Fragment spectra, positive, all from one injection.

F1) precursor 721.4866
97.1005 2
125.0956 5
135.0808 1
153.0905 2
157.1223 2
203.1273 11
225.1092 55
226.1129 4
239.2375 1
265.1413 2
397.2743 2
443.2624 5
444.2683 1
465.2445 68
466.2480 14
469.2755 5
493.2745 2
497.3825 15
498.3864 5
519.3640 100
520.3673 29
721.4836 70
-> Ion C39H70NaO10+, likely [M+Na]+ of C39H70O10; structure open. Class: Glycerolipids. Retention time: 12.1 min.
Peak assignments: 125.0956: C8H13O+ | 203.1273: C10H19O4+ | 225.1092: C10H18NaO4+ | 443.2624: C23H39O8+ | 465.2445: C23H38NaO8+ | 469.2755: C23H42NaO8+ | 497.3825: C29H53O6+ | 519.3640: C29H52NaO6+ | 721.4836: precursor
Possible structures for C39H70O10 [M+Na]+ (probability): 0.16 CCCCCCCCCCCCCCCC(=O)OCC(COC(=O)CCCCCCCC(=O)OC)OC(=O)CCCCCCCC(=O)OC (in silico) | 0.05 CCCCCCCCCCCCCCCC(=O)OC(COC(=O)CCCCCCCC(=O)OC)COC(=O)CCCCCCCC(=O)OC (in silico) | 0.79 other

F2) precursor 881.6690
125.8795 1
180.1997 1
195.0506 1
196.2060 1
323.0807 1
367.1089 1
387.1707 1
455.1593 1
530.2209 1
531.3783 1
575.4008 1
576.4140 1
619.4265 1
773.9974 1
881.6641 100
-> No confident match or formula. Retention time: 12.3 min.

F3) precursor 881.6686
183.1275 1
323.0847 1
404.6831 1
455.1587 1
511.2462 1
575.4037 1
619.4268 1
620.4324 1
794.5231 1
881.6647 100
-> Not annotated. Retention time: 12.3 min.

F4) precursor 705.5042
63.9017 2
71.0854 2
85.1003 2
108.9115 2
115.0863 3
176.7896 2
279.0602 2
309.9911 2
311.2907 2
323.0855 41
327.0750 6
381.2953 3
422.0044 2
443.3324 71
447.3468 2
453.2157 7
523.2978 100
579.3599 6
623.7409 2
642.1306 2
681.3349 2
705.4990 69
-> No confident match or formula. Retention time: 12.4 min.

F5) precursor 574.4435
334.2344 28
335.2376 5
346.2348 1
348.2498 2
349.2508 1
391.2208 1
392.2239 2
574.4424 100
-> Ion C33H61NNaO5+, likely [M+Na]+ of C33H61NO5; structure open. Class: Carboxylic acids and derivatives. Retention time: 12.5 min.
Peak assignments: 334.2344: C18H33NNaO3+ | 346.2348: C19H33NNaO3+ | 348.2498: C19H35NNaO3+ | 574.4424: precursor
Possible structures for C33H61NO5 [M+Na]+ (probability): 0.24 CC(C)CCCCCCCC=CCCC(=O)OC(CCCCCCCCCCC(C)C)CC(=O)NCC(=O)O | 0.13 2-[8-[(Z)-pentadec-9-enoyl]oxyhexadecanoylamino]acetic acid, CCCCCC=CCCCCCCCC(=O)OC(CCCCCCCC)CCCCCCC(=O)NCC(=O)O | 0.63 other

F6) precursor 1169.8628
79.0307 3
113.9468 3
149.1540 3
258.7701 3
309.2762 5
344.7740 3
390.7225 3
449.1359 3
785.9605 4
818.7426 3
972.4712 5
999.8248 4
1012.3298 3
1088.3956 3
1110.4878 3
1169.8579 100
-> No confident match or formula. Retention time: 12.6 min.

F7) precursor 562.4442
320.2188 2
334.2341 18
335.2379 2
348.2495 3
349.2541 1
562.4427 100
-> Ion C32H61NNaO5+, likely [M+Na]+ of C32H61NO5; structure open. Class: Carboxylic acids and derivatives. Retention time: 12.7 min.
Peak assignments: 320.2188: C17H31NNaO3+ | 334.2341: C18H33NNaO3+ | 348.2495: C19H35NNaO3+ | 562.4427: precursor
Possible structures for C32H61NO5 [M+Na]+ (probability): 0.14 2-(8-tetradecanoyloxyhexadecanoylamino)acetic acid, CCCCCCCCCCCCCC(=O)OC(CCCCCCCC)CCCCCCC(=O)NCC(=O)O | 0.07 CC(C)CCCCCCCCCCC(=O)OC(CCCCCCCCCCC(C)C)CC(=O)NCC(=O)O | 0.06 CCCCCCCCCCCCCC(=O)OC(CCCCCCCCCCCCC)CC(=O)NCC(=O)O (in silico) | 0.73 other

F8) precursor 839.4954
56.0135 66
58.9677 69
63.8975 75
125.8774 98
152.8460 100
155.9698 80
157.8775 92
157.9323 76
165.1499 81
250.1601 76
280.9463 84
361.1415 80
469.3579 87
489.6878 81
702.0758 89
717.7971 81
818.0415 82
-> No confident match or formula. Retention time: 12.8 min.

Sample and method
Source given for the study: environmental samples
MS platform: LTQ Orbitrap Elite
Study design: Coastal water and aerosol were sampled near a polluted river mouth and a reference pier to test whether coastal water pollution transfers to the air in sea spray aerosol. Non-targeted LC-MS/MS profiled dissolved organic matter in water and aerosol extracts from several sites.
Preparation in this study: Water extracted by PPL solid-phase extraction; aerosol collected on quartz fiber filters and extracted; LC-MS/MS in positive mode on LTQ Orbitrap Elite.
Extract: PPL solid-phase extraction
Method: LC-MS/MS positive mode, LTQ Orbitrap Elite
Material: seawater or river water
Site: Imperial Beach
Latitude and longitude as deposited: 32.58 N, 117.14 W
Setting: pier ocean water
Study: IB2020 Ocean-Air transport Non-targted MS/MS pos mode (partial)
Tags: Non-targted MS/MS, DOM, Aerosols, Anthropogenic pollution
